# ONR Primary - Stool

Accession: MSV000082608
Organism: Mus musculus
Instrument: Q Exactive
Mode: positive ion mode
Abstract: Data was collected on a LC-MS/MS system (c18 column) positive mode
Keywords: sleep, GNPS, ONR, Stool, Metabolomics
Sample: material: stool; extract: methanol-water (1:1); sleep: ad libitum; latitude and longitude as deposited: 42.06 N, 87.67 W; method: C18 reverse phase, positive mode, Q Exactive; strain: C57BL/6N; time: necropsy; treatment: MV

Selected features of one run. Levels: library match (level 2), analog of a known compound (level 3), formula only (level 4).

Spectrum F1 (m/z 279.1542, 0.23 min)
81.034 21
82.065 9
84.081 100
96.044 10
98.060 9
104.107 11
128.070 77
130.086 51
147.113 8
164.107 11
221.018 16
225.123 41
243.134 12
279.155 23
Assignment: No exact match. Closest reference: fructosyl-lysine, NC(CCCCNCC(=O)C(O)C(O)C(O)CO)C(=O)O ([M+H]+ 309.1656), shifted by -30.0106 (-CH2O). That gives C11H22N2O6 ([M+H]+). The formula is firmer than the structure.
Assigned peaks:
  279.155 precursor
  243.134 C11H19N2O4+ (loss of 2 H2O)
  225.123 C11H17N2O3+ (loss of 3 H2O)
  164.107 C10H14NO+
  147.113 C6H15N2O2+
  130.086 C6H12NO2+
  128.070 C6H10NO2+
  98.060 C5H8NO+
  96.044 C5H6NO+
  84.081 C5H10N+
  82.065 C5H8N+
  81.034 C5H5O+

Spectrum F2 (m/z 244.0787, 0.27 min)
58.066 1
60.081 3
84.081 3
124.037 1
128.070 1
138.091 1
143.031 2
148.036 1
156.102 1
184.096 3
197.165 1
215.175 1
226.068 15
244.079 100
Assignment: Likely formula C8H15NO6 ([M+Na]+, ion C8H15NNaO6+). (p = 0.99).
Ranked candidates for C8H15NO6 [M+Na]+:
  N-Acetyl-D-Mannosamine, CC(=O)NC(C=O)C(O)C(O)C(O)CO (0.30)
  N-acetylglucosamine, CC(=O)NC1C(O)OC(CO)C(O)C1O (0.08)
  CN(C=O)C1C(O)OC(CO)C(O)C1O (0.03)
  N#CCC(O)C(O)C(O)C(O)C(O)CO (in silico) (0.03)
  something else (0.56)
Assigned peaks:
  244.079 precursor
  226.068 C8H13NNaO5+ (loss of H2O)
  143.031 C4H8NaO4+
  128.070 C6H10NO2+
  124.037 C4H7NNaO2+
  84.081 C5H10N+
  60.081 C3H10N+
  58.066 C3H8N+

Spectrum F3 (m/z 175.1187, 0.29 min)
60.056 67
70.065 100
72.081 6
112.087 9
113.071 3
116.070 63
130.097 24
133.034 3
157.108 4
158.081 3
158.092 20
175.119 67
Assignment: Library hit: Arginine; C6H14N4O2; [M+H]+; N=C(N)NCCCC(N)C(=O)O. A positional isomer or stereoisomer could give the same spectrum.
Assigned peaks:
  175.119 precursor
  158.092 C6H12N3O2+ (loss of NH3)
  157.108 C6H13N4O+ (loss of H2O)
  130.097 C5H12N3O+ (loss of CH3NO)
  116.070 C5H10NO2+ (piece *CCCC(N)C(=O)O)
  113.071 C5H9N2O+ (loss of CH6N2O)
  112.087 C5H10N3+ (loss of CH5NO2)
  72.081 C4H10N+
  70.065 C4H8N+

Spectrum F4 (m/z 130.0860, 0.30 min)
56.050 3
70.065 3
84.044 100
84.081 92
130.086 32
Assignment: The ion is C6H12NO2+. Class: Carboxylic acids and derivatives. May be an in-source fragment. (p = 1.00).
Assigned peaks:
  130.086 precursor
  84.081 C5H10N+ (loss of CH2O2)
  84.044 C4H6NO+ (loss of C2H6O)

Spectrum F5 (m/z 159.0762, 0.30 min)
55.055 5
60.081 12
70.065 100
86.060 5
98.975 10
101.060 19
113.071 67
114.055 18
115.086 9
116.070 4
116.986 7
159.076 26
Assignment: The ion is C6H11N2O3+. (p = 1.00).
Assigned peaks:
  159.076 precursor
  116.070 C5H10NO2+ (loss of HNCO)
  115.086 C5H11N2O+ (loss of CO2)
  114.055 C5H8NO2+ (loss of CH3NO)
  113.071 C5H9N2O+ (loss of CH2O2)
  101.060 C5H9O2+ (loss of CH2N2O)
  86.060 C4H8NO+ (loss of C2H3NO2)
  70.065 C4H8N+ (loss of C2H3NO3)
  60.081 C3H10N+ (loss of C3HNO3)
  55.055 C4H7+

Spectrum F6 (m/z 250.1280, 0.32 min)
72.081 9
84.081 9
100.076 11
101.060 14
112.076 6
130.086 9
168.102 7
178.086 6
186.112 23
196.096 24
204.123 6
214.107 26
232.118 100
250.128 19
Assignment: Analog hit: a known compound | CC(CO)NC(C=O)C(O)C(O)C(O)CO | [M+H]+ | delta +12.0000 | +C. So [M+H]+ of C10H19NO6. The formula is firmer than the structure.
Assigned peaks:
  250.128 precursor
  232.118 C10H18NO5+ (loss of H2O)
  214.107 C10H16NO4+ (loss of 2 H2O)
  196.096 C10H14NO3+ (loss of 3 H2O)
  186.112 C9H16NO3+ (loss of CH2O2 + H2O)
  178.086 C10H12NO2+ (loss of H8O4)
  168.102 C9H14NO2+ (loss of CH6O4)
  130.086 C6H12NO2+
  112.076 C6H10NO+
  100.076 C5H10NO+
  84.081 C5H10N+

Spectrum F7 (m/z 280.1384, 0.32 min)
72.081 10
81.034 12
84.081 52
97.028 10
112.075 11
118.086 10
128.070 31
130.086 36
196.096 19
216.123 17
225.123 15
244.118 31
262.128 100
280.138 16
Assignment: Likely formula C11H21NO7 ([M+H]+, ion C11H22NO7+). (p = 0.97).
Ranked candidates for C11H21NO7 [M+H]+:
  CC(C)C(NCC(=O)C(O)C(O)C(O)CO)C(=O)O (0.14)
  N-(1-Deoxy-1-fructosyl)valine, CC(C)C(NCC1(O)OC(CO)C(O)C1O)C(=O)O (0.11)
  N-(1-deoxy-fructopyranos-1-yl)-valine betaine, CC(C)C(NCC1(O)OCC(O)C(O)C1O)C(=O)O (0.09)
  something else (0.66)
Assigned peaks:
  280.138 precursor
  262.128 C11H20NO6+ (loss of H2O)
  244.118 C11H18NO5+ (loss of 2 H2O)
  216.123 C10H18NO4+ (loss of CH2O2 + H2O)
  196.096 C10H14NO3+ (loss of CH8O4)
  130.086 C6H12NO2+
  128.070 C6H10NO2+
  118.086 C5H12NO2+
  112.075 C6H10NO+
  97.028 C5H5O2+
  84.081 C5H10N+
  81.034 C5H5O+
  72.081 C4H10N+

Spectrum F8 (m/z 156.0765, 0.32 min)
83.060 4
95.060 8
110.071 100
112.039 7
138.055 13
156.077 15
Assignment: C6H9N3O2, seen as [M+H]+; assigned to histidine, NC(Cc1c[nH]cn1)C(=O)O. (p = 0.93).
Ranked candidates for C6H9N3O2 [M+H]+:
  histidine, NC(Cc1c[nH]cn1)C(=O)O (0.93)
  something else (0.07)
Assigned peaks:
  156.077 precursor
  112.039 C5H6NO2+ (loss of CH4N2)
  110.071 C5H8N3+ histidine immonium
  95.060 C5H7N2+ (loss of CH3NO2)
  83.060 C4H7N2+ (piece *Cc1c[nH]cn1)

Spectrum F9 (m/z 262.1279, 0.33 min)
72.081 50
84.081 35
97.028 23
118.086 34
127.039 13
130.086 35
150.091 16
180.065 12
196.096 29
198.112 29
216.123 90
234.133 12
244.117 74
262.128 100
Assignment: The ion is C11H20NO6+. (p = 1.00).
Assigned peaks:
  262.128 precursor
  244.117 C11H18NO5+ (loss of H2O)
  234.133 C10H20NO5+ (loss of CO)
  216.123 C10H18NO4+ (loss of CH2O2)
  198.112 C10H16NO3+ (loss of CH2O2 + H2O)
  196.096 C10H14NO3+ (loss of CH6O3)
  180.065 C9H10NO3+ (loss of C2H10O3)
  150.091 C9H12NO+
  130.086 C6H12NO2+
  127.039 C6H7O3+
  118.086 C5H12NO2+
  97.028 C5H5O2+
  84.081 C5H10N+
  72.081 C4H10N+

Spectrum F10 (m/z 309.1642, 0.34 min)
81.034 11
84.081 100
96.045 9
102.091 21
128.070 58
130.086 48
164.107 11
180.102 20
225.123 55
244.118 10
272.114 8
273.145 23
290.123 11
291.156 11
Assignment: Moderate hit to fructosyl-lysine, NC(CCCCNCC(=O)C(O)C(O)C(O)CO)C(=O)O; C12H24N2O7 as [M+H]+. The formula is firmer than the structure.
Assigned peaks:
  291.156 C12H23N2O6+ (loss of H2O)
  273.145 C12H21N2O5+ (loss of 2 H2O)
  225.123 C11H17N2O3+ (loss of CH8O4)
  180.102 C10H14NO2+
  164.107 C10H14NO+
  130.086 C6H12NO2+
  128.070 C6H10NO2+
  96.045 C5H6NO+
  84.081 C5H10N+
  81.034 C5H5O+

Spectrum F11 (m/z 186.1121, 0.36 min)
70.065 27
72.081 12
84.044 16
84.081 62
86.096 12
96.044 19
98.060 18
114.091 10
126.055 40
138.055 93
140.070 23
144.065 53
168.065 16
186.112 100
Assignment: The ion is C9H16NO3+. (p = 0.99) Co-elutes with F6, which gives this ion as a fragment: possibly formed in the source.
Assigned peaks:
  186.112 precursor
  144.065 C6H10NO3+ (loss of C3H6)
  140.070 C7H10NO2+ (loss of C2H6O)
  138.055 C7H8NO2+ (loss of C2H8O)
  126.055 C6H8NO2+ (loss of C3H8O)
  114.091 C6H12NO+ (loss of C3H4O2)
  98.060 C5H8NO+ (loss of C4H8O2)
  96.044 C5H6NO+ (loss of C4H10O2)
  86.096 C5H12N+
  84.081 C5H10N+
  84.044 C4H6NO+
  72.081 C4H10N+
  70.065 C4H8N+

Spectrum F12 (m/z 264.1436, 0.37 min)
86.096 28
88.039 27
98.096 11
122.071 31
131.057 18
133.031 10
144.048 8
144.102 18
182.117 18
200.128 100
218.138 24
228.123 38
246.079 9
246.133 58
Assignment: Likely formula C11H21NO6 ([M+H]+, ion C11H22NO6+). (p = 0.97).
Ranked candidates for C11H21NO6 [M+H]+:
  CC(C)CC(NCC(=O)C(O)C(O)CO)C(=O)O (0.19)
  CC(C)CC(NCC1(O)OCC(O)C1O)C(=O)O (in silico) (0.06)
  something else (0.75)
Assigned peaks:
  246.133 C11H20NO5+ (loss of H2O)
  228.123 C11H18NO4+ (loss of 2 H2O)
  218.138 C10H20NO4+ (loss of CH2O2)
  200.128 C10H18NO3+ (loss of CH2O2 + H2O)
  182.117 C10H16NO2+ (loss of CH6O4)
  144.102 C7H14NO2+
  98.096 C6H12N+
  88.039 C3H6NO2+
  86.096 C5H12N+

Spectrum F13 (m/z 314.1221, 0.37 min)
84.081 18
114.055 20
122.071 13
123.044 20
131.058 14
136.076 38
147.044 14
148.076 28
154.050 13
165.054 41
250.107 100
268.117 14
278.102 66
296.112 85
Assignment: Likely formula C14H19NO7 ([M+H]+, ion C14H20NO7+). (p = 0.98).
Ranked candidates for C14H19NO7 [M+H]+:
  O=C(O)C(Cc1ccc(O)cc1)NCC1(O)OCC(O)C1O (in silico) (0.13)
  O=C(O)C(Cc1ccc(O)cc1)NCC(=O)C(O)C(O)CO (in silico) (0.06)
  something else (0.81)
Assigned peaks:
  296.112 C14H18NO6+ (loss of H2O)
  278.102 C14H16NO5+ (loss of 2 H2O)
  268.117 C13H18NO5+ (loss of CH2O2)
  250.107 C13H16NO4+ (loss of CH2O2 + H2O)
  165.054 C9H9O3+
  154.050 C7H8NO3+
  148.076 C9H10NO+
  147.044 C9H7O2+
  136.076 C8H10NO+
  123.044 C7H7O2+
  114.055 C5H8NO2+
  84.081 C5H10N+

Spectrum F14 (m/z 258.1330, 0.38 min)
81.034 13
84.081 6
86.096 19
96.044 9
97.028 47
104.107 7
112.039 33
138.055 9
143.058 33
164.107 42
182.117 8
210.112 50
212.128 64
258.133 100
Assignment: The ion is C12H20NO5+. (p = 0.99).
Assigned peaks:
  258.133 precursor
  212.128 C11H18NO3+ (loss of CH2O2)
  210.112 C11H16NO3+ (loss of CH4O2)
  182.117 C10H16NO2+ (loss of C2H4O3)
  164.107 C10H14NO+ (loss of C2H6O4)
  138.055 C7H8NO2+
  112.039 C5H6NO2+
  104.107 C5H14NO+
  97.028 C5H5O2+
  96.044 C5H6NO+
  86.096 C5H12N+
  84.081 C5H10N+
  81.034 C5H5O+

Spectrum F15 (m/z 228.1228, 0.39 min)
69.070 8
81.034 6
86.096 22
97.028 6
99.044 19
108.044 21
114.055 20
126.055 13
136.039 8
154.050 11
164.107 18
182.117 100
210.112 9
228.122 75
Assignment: The ion is C11H18NO4+. (p = 1.00).
Assigned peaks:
  228.122 precursor
  210.112 C11H16NO3+ (loss of H2O)
  182.117 C10H16NO2+ (loss of CH2O2)
  164.107 C10H14NO+ (loss of CH2O2 + H2O)
  154.050 C7H8NO3+ (loss of C4H10O)
  126.055 C6H8NO2+
  114.055 C5H8NO2+
  108.044 C6H6NO+
  99.044 C5H7O2+
  97.028 C5H5O2+
  86.096 C5H12N+
  81.034 C5H5O+
  69.070 C5H9+

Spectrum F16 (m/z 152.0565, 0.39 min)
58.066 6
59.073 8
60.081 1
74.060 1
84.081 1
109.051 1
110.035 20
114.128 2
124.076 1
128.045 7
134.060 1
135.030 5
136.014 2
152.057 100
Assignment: The ion is C5H6N5O+. (p = 1.00).
Assigned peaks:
  152.057 precursor
  135.030 C5H3N4O+ (loss of NH3)
  110.035 C4H4N3O+ (loss of CH2N2)
  109.051 C4H5N4+ (loss of HNCO)

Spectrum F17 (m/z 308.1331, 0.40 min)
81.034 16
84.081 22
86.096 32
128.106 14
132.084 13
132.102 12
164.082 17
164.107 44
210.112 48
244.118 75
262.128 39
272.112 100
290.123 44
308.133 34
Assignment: Likely formula C12H21NO8 ([M+H]+, ion C12H22NO8+). (p = 0.98).
Ranked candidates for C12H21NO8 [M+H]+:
  CC(C)CC(NC(=O)C1OC(O)C(O)C(O)C1O)C(=O)O (in silico) (0.14)
  CCC(C)C(NC(=O)C1OC(O)C(O)C(O)C1O)C(=O)O (in silico) (0.03)
  something else (0.83)
Assigned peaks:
  308.133 precursor
  290.123 C12H20NO7+ (loss of H2O)
  272.112 C12H18NO6+ (loss of 2 H2O)
  262.128 C11H20NO6+ (loss of CH2O2)
  244.118 C11H18NO5+ (loss of CH2O2 + H2O)
  210.112 C11H16NO3+ (loss of CH6O5)
  164.107 C10H14NO+
  164.082 C10H12O2+•
  132.102 C6H14NO2+
  128.106 C7H14NO+
  86.096 C5H12N+
  84.081 C5H10N+
  81.034 C5H5O+

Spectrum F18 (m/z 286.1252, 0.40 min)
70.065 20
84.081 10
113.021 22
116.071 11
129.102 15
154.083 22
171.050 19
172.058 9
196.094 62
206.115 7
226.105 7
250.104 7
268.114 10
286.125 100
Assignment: The ion is C11H21NNaO6+. (p = 0.94).
Assigned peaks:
  286.125 precursor
  226.105 C9H17NNaO4+ (loss of C2H4O2)
  206.115 C10H17NNaO2+ (loss of CH4O4)
  196.094 C8H15NNaO3+ (loss of C3H6O3)
  172.058 C5H11NNaO4+
  154.083 C6H13NNaO2+
  116.071 C5H10NO2+
  113.021 C3H6NaO3+
  84.081 C5H10N+
  70.065 C4H8N+

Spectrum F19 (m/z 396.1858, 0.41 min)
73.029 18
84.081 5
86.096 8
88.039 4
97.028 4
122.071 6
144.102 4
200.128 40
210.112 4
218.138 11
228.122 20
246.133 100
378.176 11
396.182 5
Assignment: Best ion formula, uncertain: C16H30NO10+. (p = 0.76).
Assigned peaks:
  396.182 precursor
  378.176 C16H28NO9+ (loss of H2O)
  246.133 C11H20NO5+
  228.122 C11H18NO4+
  218.138 C10H20NO4+
  210.112 C11H16NO3+
  200.128 C10H18NO3+
  144.102 C7H14NO2+
  88.039 C3H6NO2+
  86.096 C5H12N+
  84.081 C5H10N+
  73.029 C3H5O2+

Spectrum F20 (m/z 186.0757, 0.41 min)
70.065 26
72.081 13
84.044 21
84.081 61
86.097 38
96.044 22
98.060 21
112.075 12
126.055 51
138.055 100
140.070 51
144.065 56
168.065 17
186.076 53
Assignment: The ion is C8H12NO4+. (p = 1.00).
Assigned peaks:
  186.076 precursor
  168.065 C8H10NO3+ (loss of H2O)
  144.065 C6H10NO3+ (loss of C2H2O)
  140.070 C7H10NO2+ (loss of CH2O2)
  138.055 C7H8NO2+ (loss of CH4O2)
  126.055 C6H8NO2+ (loss of C2H4O2)
  112.075 C6H10NO+ (loss of C2H2O3)
  98.060 C5H8NO+ (loss of C3H4O3)
  96.044 C5H6NO+ (loss of C3H6O3)
  86.097 C5H12N+ (loss of C3O4)
  84.081 C5H10N+
  84.044 C4H6NO+
  72.081 C4H10N+
  70.065 C4H8N+

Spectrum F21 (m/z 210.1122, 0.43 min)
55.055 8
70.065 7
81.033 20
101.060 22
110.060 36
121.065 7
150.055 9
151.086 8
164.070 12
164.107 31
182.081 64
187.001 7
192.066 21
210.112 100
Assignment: The ion is C11H16NO3+. (p = 1.00).
Assigned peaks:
  210.112 precursor
  182.081 C9H12NO3+ (loss of C2H4)
  164.107 C10H14NO+ (loss of CH2O2)
  164.070 C9H10NO2+ (loss of C2H6O)
  150.055 C8H8NO2+ (loss of C3H8O)
  121.065 C8H9O+ (loss of C3H7NO2)
  110.060 C6H8NO+
  101.060 C5H9O2+
  81.033 C5H5O+
  70.065 C4H8N+
  55.055 C4H7+

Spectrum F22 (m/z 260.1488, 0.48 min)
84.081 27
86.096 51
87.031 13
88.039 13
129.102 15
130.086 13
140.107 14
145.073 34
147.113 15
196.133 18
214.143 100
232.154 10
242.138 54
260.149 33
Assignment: The ion is C12H22NO5+. Class: Carboxylic acids and derivatives. (p = 0.98).
Assigned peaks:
  260.149 precursor
  242.138 C12H20NO4+ (loss of H2O)
  232.154 C11H22NO4+ (loss of CO)
  214.143 C11H20NO3+ (loss of CH2O2)
  196.133 C11H18NO2+ (loss of CH2O2 + H2O)
  140.107 C8H14NO+
  130.086 C6H12NO2+
  88.039 C3H6NO2+
  86.096 C5H12N+
  84.081 C5H10N+

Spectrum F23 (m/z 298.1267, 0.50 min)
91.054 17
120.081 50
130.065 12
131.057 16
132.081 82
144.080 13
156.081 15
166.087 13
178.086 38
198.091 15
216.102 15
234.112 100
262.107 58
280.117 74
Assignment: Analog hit: a known compound | O=CC(NC(Cc1ccccc1)C(=O)O)C(O)C(O)C(O)CO | [M+H]+ | delta -30.0106 | -CH2O. Ion C14H20NO6+, neutral C14H19NO6. The formula is firmer than the structure.
Assigned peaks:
  280.117 C14H18NO5+ (loss of H2O)
  262.107 C14H16NO4+ (loss of 2 H2O)
  234.112 C13H16NO3+ (loss of CH2O2 + H2O)
  216.102 C13H14NO2+ (loss of CH6O4)
  198.091 C13H12NO+
  178.086 C10H12NO2+
  166.087 C9H12NO2+
  156.081 C11H10N+
  144.080 C10H10N+
  132.081 C9H10N+
  130.065 C9H8N+
  120.081 C8H10N+
  91.054 C7H7+

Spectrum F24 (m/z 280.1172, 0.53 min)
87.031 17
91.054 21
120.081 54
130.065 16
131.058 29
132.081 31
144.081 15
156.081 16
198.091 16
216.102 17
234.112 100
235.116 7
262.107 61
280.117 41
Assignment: The ion is C14H18NO5+. (p = 0.99) Co-elutes with F23, which gives this ion as a fragment: possibly formed in the source.
Assigned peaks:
  280.117 precursor
  262.107 C14H16NO4+ (loss of H2O)
  234.112 C13H16NO3+ (loss of CH2O2)
  216.102 C13H14NO2+ (loss of CH2O2 + H2O)
  198.091 C13H12NO+ (loss of CH6O4)
  156.081 C11H10N+
  144.081 C10H10N+
  132.081 C9H10N+
  130.065 C9H8N+
  120.081 C8H10N+
  91.054 C7H7+

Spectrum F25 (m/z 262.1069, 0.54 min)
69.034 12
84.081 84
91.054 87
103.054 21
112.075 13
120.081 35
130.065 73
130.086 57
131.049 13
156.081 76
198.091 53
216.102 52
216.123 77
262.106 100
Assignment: The ion is C14H16NO4+. (p = 0.99).
Assigned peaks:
  262.106 precursor
  216.102 C13H14NO2+ (loss of CH2O2)
  198.091 C13H12NO+ (loss of CH2O2 + H2O)
  156.081 C11H10N+
  131.049 C9H7O+
  130.086 C6H12NO2+
  130.065 C9H8N+
  120.081 C8H10N+
  112.075 C6H10NO+
  103.054 C8H7+
  91.054 C7H7+
  84.081 C5H10N+
  69.034 C4H5O+

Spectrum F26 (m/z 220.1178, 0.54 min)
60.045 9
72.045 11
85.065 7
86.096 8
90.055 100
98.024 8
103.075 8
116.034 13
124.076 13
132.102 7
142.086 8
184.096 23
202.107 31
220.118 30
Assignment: [M+H]+, C9H17NO5, CC(C)(CO)C(O)C(=O)NCCC(=O)O, pantothenic acid [level 2].
Assigned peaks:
  220.118 precursor
  202.107 C9H16NO4+ (loss of H2O)
  184.096 C9H14NO3+ (loss of 2 H2O)
  142.086 C7H12NO2+ (loss of C2H6O3)
  124.076 C7H10NO+ (loss of C2H8O4)
  116.034 C4H6NO3+ (piece *C(=O)NCCC(=O)O)
  103.075 C5H11O2+ (piece *C(O)C(C)(C)CO)
  98.024 C4H4NO2+
  90.055 C3H8NO2+
  86.096 C5H12N+
  85.065 C5H9O+
  72.045 C3H6NO+

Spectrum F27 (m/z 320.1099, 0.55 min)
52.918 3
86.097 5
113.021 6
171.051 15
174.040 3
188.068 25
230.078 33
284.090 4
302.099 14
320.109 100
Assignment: Likely formula C14H19NO6 ([M+Na]+, ion C14H19NNaO6+). (p = 0.93).
Ranked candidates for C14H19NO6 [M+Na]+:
  O=C(O)C(Cc1ccccc1)NC1OC(CO)C(O)C1O (0.07)
  O=C(O)C(Cc1ccccc1)NCC(=O)C(O)C(O)CO (0.06)
  O=CC(NC(Cc1ccccc1)C(=O)O)C(O)C(O)CO (in silico) (0.05)
  something else (0.82)
Assigned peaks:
  320.109 precursor
  302.099 C14H17NNaO5+ (loss of H2O)
  230.078 C11H13NNaO3+ (loss of C3H6O3)
  188.068 C9H11NNaO2+
  174.040 C6H8NO5+
  113.021 C3H6NaO3+
  86.097 C5H12N+

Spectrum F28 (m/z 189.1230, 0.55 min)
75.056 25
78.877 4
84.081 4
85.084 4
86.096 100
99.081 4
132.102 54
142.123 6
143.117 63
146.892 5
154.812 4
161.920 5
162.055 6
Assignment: Likely formula C8H16N2O3 ([M+H]+, ion C8H17N2O3+). Class: Carboxylic acids and derivatives. (p = 0.95).
Ranked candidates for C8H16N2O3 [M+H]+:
  Gly-Ile, CCC(C)C(NC(=O)CN)C(=O)O (0.15)
  Gly-Leu, CC(C)CC(NC(=O)CN)C(=O)O (0.12)
  something else (0.73)
Assigned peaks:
  143.117 C7H15N2O+ (loss of CH2O2)
  132.102 C6H14NO2+ (loss of C2H3NO)
  99.081 C6H11O+ (loss of C2H6N2O2)
  86.096 C5H12N+
  84.081 C5H10N+
  75.056 C2H7N2O+

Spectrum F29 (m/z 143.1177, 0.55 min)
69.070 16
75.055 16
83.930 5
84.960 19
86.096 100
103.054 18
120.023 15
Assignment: Likely formula C7H14N2O ([M+H]+, ion C7H15N2O+). (p = 0.90).
Assigned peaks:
  86.096 C5H12N+ (loss of C2H3NO)
  75.055 C2H7N2O+ (loss of C5H8)
  69.070 C5H9+ (loss of C2H6N2O)

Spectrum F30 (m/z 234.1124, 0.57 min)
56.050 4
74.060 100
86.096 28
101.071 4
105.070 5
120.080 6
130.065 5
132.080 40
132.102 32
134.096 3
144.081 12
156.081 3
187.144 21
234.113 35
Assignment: Best ion formula, uncertain: C13H16NO3+. (p = 0.52).
Assigned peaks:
  234.113 precursor
  144.081 C10H10N+ (loss of C3H6O3)
  132.080 C9H10N+
  130.065 C9H8N+
  120.080 C8H10N+
  105.070 C8H9+
  86.096 C5H12N+
  74.060 C3H8NO+

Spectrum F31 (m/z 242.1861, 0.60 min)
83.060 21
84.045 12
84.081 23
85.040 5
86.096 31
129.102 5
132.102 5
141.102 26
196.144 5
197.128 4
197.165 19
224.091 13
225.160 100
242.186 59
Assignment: The ion is C12H24N3O2+. (p = 0.99).
Assigned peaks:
  242.186 precursor
  225.160 C12H21N2O2+ (loss of NH3)
  197.165 C11H21N2O+ (loss of CH3NO)
  196.144 C10H18N3O+ (loss of C2H6O)
  141.102 C7H13N2O+
  132.102 C6H14NO2+
  129.102 C6H13N2O+
  86.096 C5H12N+
  85.040 C3H5N2O+
  84.081 C5H10N+
  84.045 C4H6NO+
  83.060 C4H7N2+

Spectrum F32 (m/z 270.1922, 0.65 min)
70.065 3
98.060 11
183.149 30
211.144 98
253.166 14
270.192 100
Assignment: Likely formula C12H23N5O2 ([M+H]+, ion C12H24N5O2+). (p = 0.96).
Ranked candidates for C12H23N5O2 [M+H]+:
  cyclo(L-Leu-Arg), CC(C)CC1NC(=O)C(CCCNC(=N)N)NC1=O (0.44)
  CCC(C)C1NC(=O)C(CCCNC(=N)N)NC1=O (in silico) (0.07)
  something else (0.49)
Assigned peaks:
  270.192 precursor
  253.166 C12H21N4O2+ (loss of NH3)
  211.144 C11H19N2O2+ (loss of CH5N3)
  183.149 C10H19N2O+ (loss of C2H5N3O)
  98.060 C5H8NO+

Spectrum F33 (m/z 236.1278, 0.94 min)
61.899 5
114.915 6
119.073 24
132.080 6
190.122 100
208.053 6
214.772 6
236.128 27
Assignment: Likely formula C13H17NO3 ([M+H]+, ion C13H18NO3+). (p = 0.95).
Ranked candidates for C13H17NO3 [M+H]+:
  CC(=O)C(C)NC(Cc1ccccc1)C(=O)O (in silico) (0.19)
  something else (0.81)
Assigned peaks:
  236.128 precursor
  190.122 C12H16NO+ (loss of CH2O2)
  132.080 C9H10N+
  119.073 C8H9N+•
